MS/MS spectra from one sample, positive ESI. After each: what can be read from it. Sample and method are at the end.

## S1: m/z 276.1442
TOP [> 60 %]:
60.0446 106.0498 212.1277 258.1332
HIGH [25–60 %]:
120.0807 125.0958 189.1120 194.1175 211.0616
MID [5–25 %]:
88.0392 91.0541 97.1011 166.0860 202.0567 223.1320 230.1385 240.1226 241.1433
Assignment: C12H22NO6+; most likely C12H21NO6 as [M+H]+. No structure assigned. Retention time: 161 s.
Candidates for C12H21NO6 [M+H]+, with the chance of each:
O=C(O)CCCCCCCC(=O)NC(CO)C(=O)O (in silico) 0.19
other 0.81
Peak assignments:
m/z 258.1332 C12H20NO5+ (H2O lost)
m/z 240.1226 C12H18NO4+ (2 H2O lost)
m/z 230.1385 C11H20NO4+ (CH2O2 lost)
m/z 212.1277 C11H18NO3+ (CH2O2 + H2O lost)
m/z 194.1175 C11H16NO2+ (CH6O4 lost)
m/z 189.1120 C9H17O4+ (C3H5NO2 lost)
m/z 166.0860 C9H12NO2+ (C3H10O4 lost)
m/z 125.0958 C8H13O+ (C4H9NO5 lost)
m/z 120.0807 C8H10N+ (C4H12O6 lost)
m/z 106.0498 C3H8NO3+ (C9H14O3 lost)
m/z 97.1011 C7H13+ (C5H9NO6 lost)
m/z 91.0541 C7H7+ (C5H15NO6 lost)
m/z 88.0392 C3H6NO2+ (C9H16O4 lost)
m/z 60.0446 C2H6NO+

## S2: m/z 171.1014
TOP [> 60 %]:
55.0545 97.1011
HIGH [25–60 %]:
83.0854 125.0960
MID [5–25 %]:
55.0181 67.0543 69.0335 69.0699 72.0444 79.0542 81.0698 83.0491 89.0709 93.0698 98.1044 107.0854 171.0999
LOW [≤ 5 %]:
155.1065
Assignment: Composition C9H15O3+; not identified further. Likely class: Lactones. Retention time: 208 s.
Peak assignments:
m/z 171.0999 C9H15O3+ precursor
m/z 125.0960 C8H13O+ (CH2O2 lost)
m/z 107.0854 C8H11+ (CH2O2 + H2O lost)
m/z 97.1011 C7H13+ (C2H2O3 lost)
m/z 93.0698 C7H9+ (C2H6O3 lost)
m/z 83.0854 C6H11+ (C3H4O3 lost)
m/z 83.0491 C5H7O+ (C4H8O2 lost)
m/z 81.0698 C6H9+ (C3H6O3 lost)
m/z 79.0542 C6H7+ (C3H8O3 lost)
m/z 69.0699 C5H9+ (C4H6O3 lost)
m/z 69.0335 C4H5O+ (C5H10O2 lost)
m/z 67.0543 C5H7+ (C4H8O3 lost)
m/z 55.0545 C4H7+ (C5H8O3 lost)
m/z 55.0181 C3H3O+ (C6H12O2 lost)

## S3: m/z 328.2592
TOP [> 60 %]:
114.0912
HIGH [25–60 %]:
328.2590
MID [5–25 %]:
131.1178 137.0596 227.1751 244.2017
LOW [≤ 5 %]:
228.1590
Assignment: C17H34N3O3+; most likely C17H33N3O3 as [M+H]+. No structure assigned. Likely class: Fatty Acyls. Retention time: 199 s.
Candidates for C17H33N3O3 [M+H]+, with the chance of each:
CCCCC(=O)NCCCCCC(=O)NCCCCCC(N)=O (in silico) 0.15
other 0.85
Peak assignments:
m/z 328.2590 C17H34N3O3+ precursor
m/z 244.2017 C12H26N3O2+ (C5H8O lost)
m/z 228.1590 C12H22NO3+ (C5H12N2 lost)
m/z 227.1751 C12H23N2O2+ (C5H11NO lost)
m/z 137.0596 C8H9O2+ (C9H25N3O lost)
m/z 131.1178 C6H15N2O+ (C11H19NO2 lost)
m/z 114.0912 C6H12NO+

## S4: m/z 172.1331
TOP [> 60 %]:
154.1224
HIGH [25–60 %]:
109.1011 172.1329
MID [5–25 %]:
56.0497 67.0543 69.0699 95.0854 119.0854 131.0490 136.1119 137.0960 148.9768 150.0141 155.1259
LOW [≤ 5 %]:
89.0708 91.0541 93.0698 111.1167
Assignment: Composition C9H18NO2+; not identified further. Retention time: 169 s.
Peak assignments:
m/z 172.1329 C9H18NO2+ precursor
m/z 154.1224 C9H16NO+ (H2O lost)
m/z 137.0960 C9H13O+ (H2O + NH3 lost)
m/z 136.1119 C9H14N+ (2 H2O lost)
m/z 119.0854 C9H11+ (2 H2O + NH3 lost)
m/z 111.1167 C8H15+ (CH3NO2 lost)
m/z 109.1011 C8H13+ (CH5NO2 lost)
m/z 95.0854 C7H11+ (C2H7NO2 lost)
m/z 93.0698 C7H9+ (C2H9NO2 lost)
m/z 91.0541 C7H7+ (C2H11NO2 lost)
m/z 69.0699 C5H9+ (C4H9NO2 lost)
m/z 67.0543 C5H7+ (C4H11NO2 lost)
m/z 56.0497 C3H6N+ (C6H12O2 lost)

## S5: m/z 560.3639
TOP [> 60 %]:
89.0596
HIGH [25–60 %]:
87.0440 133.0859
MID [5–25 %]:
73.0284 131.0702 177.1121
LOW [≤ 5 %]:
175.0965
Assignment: C25H54NO12+; most likely C25H50O12 as [M+NH4]+. No structure assigned. Likely class: Organooxygen compounds. Retention time: 250 s.
Candidates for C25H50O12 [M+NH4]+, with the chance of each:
C=CCOCCOCCOCCOCCOCCOCCOCCOCCOCCOCCOCCO 0.44
CC(C)(C)OC(=O)CCOCCOCCOCCOCCOCCOCCOCCOCCOCCO 0.05
C=C(C)OCCOCCOCCOCCOCCOCCOCCOCCOCCOCCOCCO (in silico) 0.03
other 0.48
Peak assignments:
m/z 177.1121 C8H17O4+
m/z 175.0965 C8H15O4+
m/z 133.0859 C6H13O3+
m/z 131.0702 C6H11O3+
m/z 89.0596 C4H9O2+
m/z 87.0440 C4H7O2+
m/z 73.0284 C3H5O2+

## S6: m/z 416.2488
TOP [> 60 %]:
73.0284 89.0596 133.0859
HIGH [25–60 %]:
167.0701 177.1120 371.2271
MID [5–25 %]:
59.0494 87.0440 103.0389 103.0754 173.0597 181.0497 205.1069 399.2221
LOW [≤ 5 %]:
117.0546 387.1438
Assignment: C17H38NO10+; most likely C17H34O10 as [M+NH4]+. No structure assigned. Retention time: 183 s.
Candidates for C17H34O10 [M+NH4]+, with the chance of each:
O=COCCOCCOCCOCCOCCOCCOCCOCCO (in silico) 0.13
O=C(O)CCOCCOCCOCCOCCOCCOCCOCCO 0.06
COC(=O)COCCOCCOCCOCCOCCOCCOCCO 0.03
other 0.78
Peak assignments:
m/z 399.2221 C17H35O10+ (NH3 lost)
m/z 371.2271 C16H35O9+ (CH3NO lost)
m/z 205.1069 C9H17O5+
m/z 181.0497 C9H9O4+
m/z 177.1120 C8H17O4+
m/z 173.0597 C11H9O2+
m/z 167.0701 C9H11O3+
m/z 133.0859 C6H13O3+
m/z 117.0546 C5H9O3+
m/z 103.0754 C5H11O2+
m/z 103.0389 C4H7O3+
m/z 89.0596 C4H9O2+
m/z 87.0440 C4H7O2+
m/z 73.0284 C3H5O2+
m/z 59.0494 C3H7O+

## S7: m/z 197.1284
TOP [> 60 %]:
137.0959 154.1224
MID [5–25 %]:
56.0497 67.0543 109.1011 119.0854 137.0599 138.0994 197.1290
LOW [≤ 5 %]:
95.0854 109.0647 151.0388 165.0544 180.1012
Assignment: Composition C10H17N2O2+; not identified further. Retention time: 169 s.
Peak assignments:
m/z 197.1290 C10H17N2O2+ precursor
m/z 180.1012 C10H14NO2+ (NH3 lost)
m/z 154.1224 C9H16NO+ (HNCO lost)
m/z 137.0959 C9H13O+ (CH4N2O lost)
m/z 137.0599 C8H9O2+ (C2H8N2 lost)
m/z 119.0854 C9H11+ (CH6N2O2 lost)
m/z 109.1011 C8H13+ (C2H4N2O2 lost)
m/z 109.0647 C7H9O+ (C3H8N2O lost)
m/z 95.0854 C7H11+ (C3H6N2O2 lost)
m/z 67.0543 C5H7+ (C5H10N2O2 lost)
m/z 56.0497 C3H6N+ (C7H11NO2 lost)

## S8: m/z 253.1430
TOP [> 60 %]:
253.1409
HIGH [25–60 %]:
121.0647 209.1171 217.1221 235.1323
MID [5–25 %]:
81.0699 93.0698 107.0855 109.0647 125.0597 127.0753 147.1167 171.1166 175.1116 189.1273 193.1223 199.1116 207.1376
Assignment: No annotation. Retention time: 196 s.

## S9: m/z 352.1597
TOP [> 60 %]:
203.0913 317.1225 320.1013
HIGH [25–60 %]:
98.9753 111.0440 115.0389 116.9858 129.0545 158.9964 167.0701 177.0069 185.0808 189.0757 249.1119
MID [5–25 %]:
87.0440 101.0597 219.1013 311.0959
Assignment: C14H26NO9+; most likely C14H22O9 as [M+NH4]+. No structure assigned. Likely class: Glycerolipids. Retention time: 181 s.
Peak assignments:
m/z 317.1225 C14H21O8+ (H2O + NH3 lost)
m/z 219.1013 C13H15O3+ (CH11NO6 lost)
m/z 203.0913 C9H15O5+ (C5H11NO4 lost)
m/z 189.0757 C8H13O5+ (C6H13NO4 lost)
m/z 185.0808 C9H13O4+ (C5H13NO5 lost)
m/z 167.0701 C9H11O3+ (C5H15NO6 lost)
m/z 129.0545 C6H9O3+
m/z 115.0389 C5H7O3+
m/z 111.0440 C6H7O2+
m/z 101.0597 C5H9O2+
m/z 87.0440 C4H7O2+

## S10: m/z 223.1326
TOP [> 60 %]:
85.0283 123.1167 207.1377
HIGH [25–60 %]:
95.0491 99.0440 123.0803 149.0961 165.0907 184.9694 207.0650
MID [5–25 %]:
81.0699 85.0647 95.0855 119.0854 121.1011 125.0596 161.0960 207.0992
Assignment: Composition C13H19O3+; not identified further. Retention time: 133 s.
Peak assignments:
m/z 165.0907 C10H13O2+ (C3H6O lost)
m/z 161.0960 C11H13O+ (C2H6O2 lost)
m/z 149.0961 C10H13O+ (C3H6O2 lost)
m/z 125.0596 C7H9O2+ (C6H10O lost)
m/z 123.1167 C9H15+ (C4H4O3 lost)
m/z 123.0803 C8H11O+ (C5H8O2 lost)
m/z 121.1011 C9H13+ (C4H6O3 lost)
m/z 119.0854 C9H11+ (C4H8O3 lost)
m/z 99.0440 C5H7O2+ (C8H12O lost)
m/z 95.0855 C7H11+ (C6H8O3 lost)
m/z 95.0491 C6H7O+ (C7H12O2 lost)
m/z 85.0647 C5H9O+ (C8H10O2 lost)
m/z 85.0283 C4H5O2+ (C9H14O lost)
m/z 81.0699 C6H9+ (C7H10O3 lost)

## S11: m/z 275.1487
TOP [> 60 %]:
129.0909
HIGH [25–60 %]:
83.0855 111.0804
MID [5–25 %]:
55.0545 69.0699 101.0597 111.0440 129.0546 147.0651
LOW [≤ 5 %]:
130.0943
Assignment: C13H23O6+; most likely C13H22O6 as [M+H]+. No structure assigned. Retention time: 243 s.
Peak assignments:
m/z 147.0651 C6H11O4+ (C7H12O2 lost)
m/z 129.0909 C7H13O2+ (C6H10O4 lost)
m/z 129.0546 C6H9O3+ (C7H14O3 lost)
m/z 111.0804 C7H11O+ (C6H12O5 lost)
m/z 111.0440 C6H7O2+ (C7H16O4 lost)
m/z 101.0597 C5H9O2+ (C8H14O4 lost)
m/z 83.0855 C6H11+ (C7H12O6 lost)
m/z 69.0699 C5H9+
m/z 55.0545 C4H7+

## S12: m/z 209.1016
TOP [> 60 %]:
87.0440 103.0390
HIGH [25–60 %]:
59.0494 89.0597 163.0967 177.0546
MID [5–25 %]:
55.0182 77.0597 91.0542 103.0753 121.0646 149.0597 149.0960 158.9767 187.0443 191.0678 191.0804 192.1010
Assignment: Composition C8H17O6+; not identified further. Retention time: 32 s.
Peak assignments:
m/z 163.0967 C7H15O4+ (CH2O2 lost)
m/z 103.0753 C5H11O2+ (C3H6O4 lost)
m/z 103.0390 C4H7O3+ (C4H10O3 lost)
m/z 91.0542 C7H7+ (CH10O6 lost)
m/z 89.0597 C4H9O2+ (C4H8O4 lost)
m/z 87.0440 C4H7O2+ (C4H10O4 lost)
m/z 77.0597 C3H9O2+ (C5H8O4 lost)
m/z 59.0494 C3H7O+ (C5H10O5 lost)
m/z 55.0182 C3H3O+ (C5H14O5 lost)

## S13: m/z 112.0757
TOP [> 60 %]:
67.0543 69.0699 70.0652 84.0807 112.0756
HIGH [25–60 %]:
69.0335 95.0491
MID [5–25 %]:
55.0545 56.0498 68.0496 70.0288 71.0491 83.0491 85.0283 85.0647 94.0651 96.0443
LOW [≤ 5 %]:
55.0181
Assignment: Composition C6H10NO+; not identified further. Retention time: 27 s.
Peak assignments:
m/z 112.0756 C6H10NO+ precursor
m/z 96.0443 C5H6NO+ (CH4 lost)
m/z 95.0491 C6H7O+ (NH3 lost)
m/z 94.0651 C6H8N+ (H2O lost)
m/z 85.0647 C5H9O+ (HCN lost)
m/z 84.0807 C5H10N+ (CO lost)
m/z 83.0491 C5H7O+ (CH3N lost)
m/z 71.0491 C4H7O+ (C2H3N lost)
m/z 70.0652 C4H8N+ (C2H2O lost)
m/z 70.0288 C3H4NO+ (C3H6 lost)
m/z 69.0699 C5H9+ (HNCO lost)
m/z 69.0335 C4H5O+ (C2H5N lost)
m/z 68.0496 C4H6N+ (C2H4O lost)
m/z 67.0543 C5H7+ (CH3NO lost)
m/z 56.0498 C3H6N+ (C3H4O lost)
m/z 55.0545 C4H7+ (C2H3NO lost)
m/z 55.0181 C3H3O+ (C3H7N lost)

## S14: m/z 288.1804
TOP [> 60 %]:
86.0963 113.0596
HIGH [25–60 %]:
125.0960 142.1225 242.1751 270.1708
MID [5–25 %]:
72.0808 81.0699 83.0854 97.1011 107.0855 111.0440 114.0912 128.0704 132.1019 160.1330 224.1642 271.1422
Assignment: C14H26NO5+; most likely C14H25NO5 as [M+H]+. No structure assigned. Retention time: 233 s.
Peak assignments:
m/z 242.1751 C13H24NO3+ (CH2O2 lost)
m/z 224.1642 C13H22NO2+ (CH2O2 + H2O lost)
m/z 160.1330 C8H18NO2+ (C6H8O3 lost)
m/z 142.1225 C8H16NO+ (C6H10O4 lost)
m/z 132.1019 C6H14NO2+ (C8H12O3 lost)
m/z 128.0704 C6H10NO2+ (C8H16O3 lost)
m/z 125.0960 C8H13O+ (C6H13NO4 lost)
m/z 114.0912 C6H12NO+ (C8H14O4 lost)
m/z 113.0596 C6H9O2+ (C8H17NO3 lost)
m/z 111.0440 C6H7O2+ (C8H19NO3 lost)
m/z 107.0855 C8H11+ (C6H15NO5 lost)
m/z 97.1011 C7H13+ (C7H13NO5 lost)
m/z 86.0963 C5H12N+
m/z 83.0854 C6H11+
m/z 81.0699 C6H9+
m/z 72.0808 C4H10N+

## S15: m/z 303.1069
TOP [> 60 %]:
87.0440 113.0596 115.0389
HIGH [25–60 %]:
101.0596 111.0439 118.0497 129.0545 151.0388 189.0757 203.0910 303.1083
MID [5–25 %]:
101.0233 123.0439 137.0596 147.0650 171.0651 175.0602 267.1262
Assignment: Composition C13H19O8+; not identified further. Retention time: 157 s.
Peak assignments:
m/z 303.1083 C13H19O8+ precursor
m/z 203.0910 C9H15O5+ (C4H4O3 lost)
m/z 189.0757 C8H13O5+ (C5H6O3 lost)
m/z 175.0602 C7H11O5+ (C6H8O3 lost)
m/z 171.0651 C8H11O4+ (C5H8O4 lost)
m/z 151.0388 C8H7O3+ (C5H12O5 lost)
m/z 147.0650 C6H11O4+ (C7H8O4 lost)
m/z 137.0596 C8H9O2+ (C5H10O6 lost)
m/z 129.0545 C6H9O3+ (C7H10O5 lost)
m/z 123.0439 C7H7O2+ (C6H12O6 lost)
m/z 115.0389 C5H7O3+ (C8H12O5 lost)
m/z 113.0596 C6H9O2+ (C7H10O6 lost)
m/z 111.0439 C6H7O2+ (C7H12O6 lost)
m/z 101.0596 C5H9O2+
m/z 101.0233 C4H5O3+
m/z 87.0440 C4H7O2+

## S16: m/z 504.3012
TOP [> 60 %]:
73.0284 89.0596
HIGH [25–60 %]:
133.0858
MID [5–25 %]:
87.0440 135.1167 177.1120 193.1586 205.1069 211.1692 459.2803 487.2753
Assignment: C21H46NO12+; most likely C21H42O12 as [M+NH4]+. No structure assigned. Likely class: Carboxylic acids and derivatives. Retention time: 200 s.
Peak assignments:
m/z 487.2753 C21H43O12+ (NH3 lost)
m/z 459.2803 C20H43O11+ (CH3NO lost)
m/z 211.1692 C13H23O2+
m/z 205.1069 C9H17O5+
m/z 193.1586 C13H21O+
m/z 177.1120 C8H17O4+
m/z 135.1167 C10H15+
m/z 133.0858 C6H13O3+
m/z 89.0596 C4H9O2+
m/z 87.0440 C4H7O2+
m/z 73.0284 C3H5O2+

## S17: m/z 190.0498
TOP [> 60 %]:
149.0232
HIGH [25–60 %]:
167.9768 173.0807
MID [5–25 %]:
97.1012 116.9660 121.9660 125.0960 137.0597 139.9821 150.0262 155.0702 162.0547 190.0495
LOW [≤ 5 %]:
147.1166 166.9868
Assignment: Composition C10H8NO3+; not identified further. This ion alone may not settle the call. Retention time: 67 s.
Peak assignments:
m/z 190.0495 C10H8NO3+ precursor
m/z 162.0547 C9H8NO2+ (CO lost)
m/z 149.0232 C8H5O3+ (C2H3N lost)

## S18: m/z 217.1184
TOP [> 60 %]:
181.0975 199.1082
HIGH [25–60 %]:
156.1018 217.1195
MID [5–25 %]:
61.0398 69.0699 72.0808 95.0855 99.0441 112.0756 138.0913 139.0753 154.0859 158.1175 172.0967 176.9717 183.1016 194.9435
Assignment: C9H17N2O4+; most likely C9H16N2O4 as [M+H]+. No structure assigned. Retention time: 47 s.
Peak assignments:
m/z 217.1195 C9H17N2O4+ precursor
m/z 199.1082 C9H15N2O3+ (H2O lost)
m/z 181.0975 C9H13N2O2+ (2 H2O lost)
m/z 172.0967 C8H14NO3+ (CH3NO lost)
m/z 158.1175 C8H16NO2+ (CHNO2 lost)
m/z 156.1018 C8H14NO2+ (CH3NO2 lost)
m/z 154.0859 C8H12NO2+ (CH5NO2 lost)
m/z 139.0753 C8H11O2+ (CH6N2O2 lost)
m/z 138.0913 C8H12NO+ (CH5NO3 lost)
m/z 112.0756 C6H10NO+ (C3H7NO3 lost)
m/z 99.0441 C5H7O2+ (C4H10N2O2 lost)
m/z 95.0855 C7H11+ (C2H6N2O4 lost)
m/z 72.0808 C4H10N+ (C5H7NO4 lost)
m/z 69.0699 C5H9+ (C4H8N2O4 lost)

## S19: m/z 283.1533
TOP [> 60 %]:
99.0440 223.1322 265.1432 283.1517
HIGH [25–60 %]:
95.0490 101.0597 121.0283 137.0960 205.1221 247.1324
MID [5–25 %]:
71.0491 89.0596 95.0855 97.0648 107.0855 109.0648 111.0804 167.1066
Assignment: Unassigned. Retention time: 225 s.

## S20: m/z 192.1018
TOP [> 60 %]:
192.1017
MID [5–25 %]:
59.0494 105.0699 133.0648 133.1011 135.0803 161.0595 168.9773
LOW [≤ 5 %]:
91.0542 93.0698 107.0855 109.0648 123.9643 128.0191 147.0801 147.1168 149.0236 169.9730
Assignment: Composition C11H14NO2+; not identified further. Retention time: 127 s.
Peak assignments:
m/z 192.1017 C11H14NO2+ precursor
m/z 161.0595 C10H9O2+ (CH5N lost)
m/z 147.0801 C10H11O+ (CH3NO lost)
m/z 135.0803 C9H11O+ (C2H3NO lost)
m/z 133.1011 C10H13+ (CHNO2 lost)
m/z 133.0648 C9H9O+ (C2H5NO lost)
m/z 109.0648 C7H9O+ (C4H5NO lost)
m/z 107.0855 C8H11+ (C3H3NO2 lost)
m/z 105.0699 C8H9+ (C3H5NO2 lost)
m/z 93.0698 C7H9+ (C4H5NO2 lost)
m/z 91.0542 C7H7+ (C4H7NO2 lost)
m/z 59.0494 C3H7O+ (C8H7NO lost)

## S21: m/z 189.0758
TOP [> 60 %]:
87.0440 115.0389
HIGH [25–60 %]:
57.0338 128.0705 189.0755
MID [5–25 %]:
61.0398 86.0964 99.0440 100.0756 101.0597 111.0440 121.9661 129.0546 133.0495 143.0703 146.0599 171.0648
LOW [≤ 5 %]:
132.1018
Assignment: Composition C8H13O5+; not identified further. Retention time: 31 s.
Peak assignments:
m/z 189.0755 C8H13O5+ precursor
m/z 171.0648 C8H11O4+ (H2O lost)
m/z 143.0703 C7H11O3+ (CH2O2 lost)
m/z 133.0495 C5H9O4+ (C3H4O lost)
m/z 129.0546 C6H9O3+ (C2H4O2 lost)
m/z 115.0389 C5H7O3+ (C3H6O2 lost)
m/z 111.0440 C6H7O2+ (C2H6O3 lost)
m/z 101.0597 C5H9O2+ (C3H4O3 lost)
m/z 99.0440 C5H7O2+ (C3H6O3 lost)
m/z 87.0440 C4H7O2+ (C4H6O3 lost)
m/z 57.0338 C3H5O+ (C5H8O4 lost)

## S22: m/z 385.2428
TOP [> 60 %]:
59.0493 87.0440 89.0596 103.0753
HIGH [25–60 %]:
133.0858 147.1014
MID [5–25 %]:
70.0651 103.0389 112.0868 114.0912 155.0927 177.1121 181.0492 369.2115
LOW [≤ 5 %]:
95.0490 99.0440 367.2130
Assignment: C17H37O9+; most likely C17H36O9 as [M+H]+. No structure assigned. Likely class: Organooxygen compounds. Retention time: 185 s.
Candidates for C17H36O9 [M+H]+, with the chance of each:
COCCOCCOCCOCCOCCOCCOCCOCCO 0.49
other 0.51
Peak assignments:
m/z 369.2115 C16H33O9+ (CH4 lost)
m/z 181.0492 C9H9O4+
m/z 177.1121 C8H17O4+
m/z 147.1014 C7H15O3+
m/z 133.0858 C6H13O3+
m/z 103.0753 C5H11O2+
m/z 103.0389 C4H7O3+
m/z 99.0440 C5H7O2+
m/z 95.0490 C6H7O+
m/z 89.0596 C4H9O2+
m/z 87.0440 C4H7O2+
m/z 59.0493 C3H7O+

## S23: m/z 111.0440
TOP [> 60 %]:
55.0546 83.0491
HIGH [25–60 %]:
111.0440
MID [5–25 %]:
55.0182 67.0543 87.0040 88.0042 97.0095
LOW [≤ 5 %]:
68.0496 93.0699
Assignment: Composition C6H7O2+; not identified further. Possibly formed in the source. Retention time: 44 s.
Peak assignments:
m/z 111.0440 C6H7O2+ precursor
m/z 83.0491 C5H7O+ (CO lost)
m/z 67.0543 C5H7+ (CO2 lost)
m/z 55.0546 C4H7+ (C2O2 lost)
m/z 55.0182 C3H3O+ (C3H4O lost)

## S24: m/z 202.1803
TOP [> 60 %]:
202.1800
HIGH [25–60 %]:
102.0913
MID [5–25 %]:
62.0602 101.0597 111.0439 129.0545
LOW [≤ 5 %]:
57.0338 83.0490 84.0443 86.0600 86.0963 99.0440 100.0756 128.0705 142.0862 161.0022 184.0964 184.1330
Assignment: Composition C11H24NO2+; not identified further. Retention time: 24 s.
Candidates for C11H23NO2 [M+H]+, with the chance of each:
4-Hydroxy-1-(2-hydroxyethyl)-2,2,6,6-tetramethylpiperidine, CC1(C)CC(O)CC(C)(C)N1CCO 0.12
other 0.88
Peak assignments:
m/z 202.1800 C11H24NO2+ precursor
m/z 102.0913 C5H12NO+ (C6H12O lost)
m/z 101.0597 C5H9O2+ (C6H15N lost)
m/z 100.0756 C5H10NO+ (C6H14O lost)
m/z 99.0440 C5H7O2+ (C6H17N lost)
m/z 86.0963 C5H12N+ (C6H12O2 lost)
m/z 86.0600 C4H8NO+ (C7H16O lost)
m/z 84.0443 C4H6NO+ (C7H18O lost)
m/z 83.0490 C5H7O+ (C6H17NO lost)
m/z 62.0602 C2H8NO+ (C9H16O lost)
m/z 57.0338 C3H5O+ (C8H19NO lost)

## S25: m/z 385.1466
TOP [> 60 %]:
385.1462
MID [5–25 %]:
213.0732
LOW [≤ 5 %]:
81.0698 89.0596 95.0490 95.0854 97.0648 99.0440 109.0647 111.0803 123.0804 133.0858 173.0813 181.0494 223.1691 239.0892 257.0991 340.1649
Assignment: C16H26NaO9+; most likely C16H26O9 as [M+Na]+. No structure assigned. Retention time: 222 s.
Peak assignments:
m/z 385.1462 C16H26NaO9+ precursor
m/z 257.0991 C10H18NaO6+ (C6H8O3 lost)
m/z 239.0892 C10H16NaO5+ (C6H10O4 lost)
m/z 223.1691 C14H23O2+ (C2H3NaO7 lost)
m/z 213.0732 C8H14NaO5+ (C8H12O4 lost)
m/z 181.0494 C9H9O4+
m/z 173.0813 C8H13O4+
m/z 133.0858 C6H13O3+
m/z 123.0804 C8H11O+
m/z 111.0803 C7H11O+
m/z 109.0647 C7H9O+
m/z 99.0440 C5H7O2+
m/z 97.0648 C6H9O+
m/z 95.0854 C7H11+
m/z 95.0490 C6H7O+
m/z 89.0596 C4H9O2+
m/z 81.0698 C6H9+

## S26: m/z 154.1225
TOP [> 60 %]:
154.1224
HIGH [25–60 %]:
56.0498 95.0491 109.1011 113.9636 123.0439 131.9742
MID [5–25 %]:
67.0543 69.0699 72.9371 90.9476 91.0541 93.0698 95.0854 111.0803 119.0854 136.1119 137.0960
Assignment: Composition C9H16NO+; not identified further. Retention time: 169 s.
Peak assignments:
m/z 154.1224 C9H16NO+ precursor
m/z 137.0960 C9H13O+ (NH3 lost)
m/z 136.1119 C9H14N+ (H2O lost)
m/z 119.0854 C9H11+ (H2O + NH3 lost)
m/z 111.0803 C7H11O+ (C2H5N lost)
m/z 109.1011 C8H13+ (CH3NO lost)
m/z 95.0854 C7H11+ (C2H5NO lost)
m/z 95.0491 C6H7O+ (C3H9N lost)
m/z 93.0698 C7H9+ (C2H7NO lost)
m/z 91.0541 C7H7+ (C2H9NO lost)
m/z 69.0699 C5H9+ (C4H7NO lost)
m/z 67.0543 C5H7+ (C4H9NO lost)
m/z 56.0498 C3H6N+ (C6H10O lost)

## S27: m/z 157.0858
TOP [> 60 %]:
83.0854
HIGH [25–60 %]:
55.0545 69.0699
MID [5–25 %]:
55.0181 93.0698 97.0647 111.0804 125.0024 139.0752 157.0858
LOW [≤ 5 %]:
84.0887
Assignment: Composition C8H13O3+; not identified further. Possibly formed in the source. Retention time: 171 s.
Peak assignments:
m/z 157.0858 C8H13O3+ precursor
m/z 139.0752 C8H11O2+ (H2O lost)
m/z 111.0804 C7H11O+ (CH2O2 lost)
m/z 97.0647 C6H9O+ (C2H4O2 lost)
m/z 93.0698 C7H9+ (CH2O2 + H2O lost)
m/z 83.0854 C6H11+ (C2H2O3 lost)
m/z 69.0699 C5H9+ (C3H4O3 lost)
m/z 55.0545 C4H7+ (C4H6O3 lost)
m/z 55.0181 C3H3O+ (C5H10O2 lost)

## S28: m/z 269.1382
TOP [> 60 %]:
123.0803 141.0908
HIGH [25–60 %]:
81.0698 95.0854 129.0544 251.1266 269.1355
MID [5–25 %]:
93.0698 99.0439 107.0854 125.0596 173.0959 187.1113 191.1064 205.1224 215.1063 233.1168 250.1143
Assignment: Composition C14H21O5+; not identified further. Retention time: 187 s.
Peak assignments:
m/z 269.1355 C14H21O5+ precursor
m/z 251.1266 C14H19O4+ (H2O lost)
m/z 233.1168 C14H17O3+ (2 H2O lost)
m/z 215.1063 C14H15O2+ (3 H2O lost)
m/z 205.1224 C13H17O2+ (CH2O2 + H2O lost)
m/z 191.1064 C12H15O2+ (C2H6O3 lost)
m/z 187.1113 C13H15O+ (CH6O4 lost)
m/z 173.0959 C12H13O+ (C2H8O4 lost)
m/z 141.0908 C8H13O2+ (C6H8O3 lost)
m/z 129.0544 C6H9O3+ (C8H12O2 lost)
m/z 125.0596 C7H9O2+ (C7H12O3 lost)
m/z 123.0803 C8H11O+ (C6H10O4 lost)
m/z 107.0854 C8H11+ (C6H10O5 lost)
m/z 99.0439 C5H7O2+ (C9H14O3 lost)
m/z 95.0854 C7H11+ (C7H10O5 lost)
m/z 93.0698 C7H9+ (C7H12O5 lost)
m/z 81.0698 C6H9+ (C8H12O5 lost)

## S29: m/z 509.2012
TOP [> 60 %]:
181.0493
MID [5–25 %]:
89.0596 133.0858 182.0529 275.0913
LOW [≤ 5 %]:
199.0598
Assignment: C25H33O11+; most likely C25H32O11 as [M+H]+. No structure assigned. Likely class: Tannins. Retention time: 222 s.
Candidates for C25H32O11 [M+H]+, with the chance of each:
COc1cc(C(=O)OCC2OC(Oc3cc(C)c(O)cc3C(C)C)C(O)C(O)C2O)cc(OC)c1O (in silico) 0.12
other 0.88
Peak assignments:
m/z 275.0913 C15H15O5+
m/z 199.0598 C9H11O5+
m/z 181.0493 C9H9O4+
m/z 133.0858 C6H13O3+
m/z 89.0596 C4H9O2+

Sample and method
MS platform: Q Exactive
Sample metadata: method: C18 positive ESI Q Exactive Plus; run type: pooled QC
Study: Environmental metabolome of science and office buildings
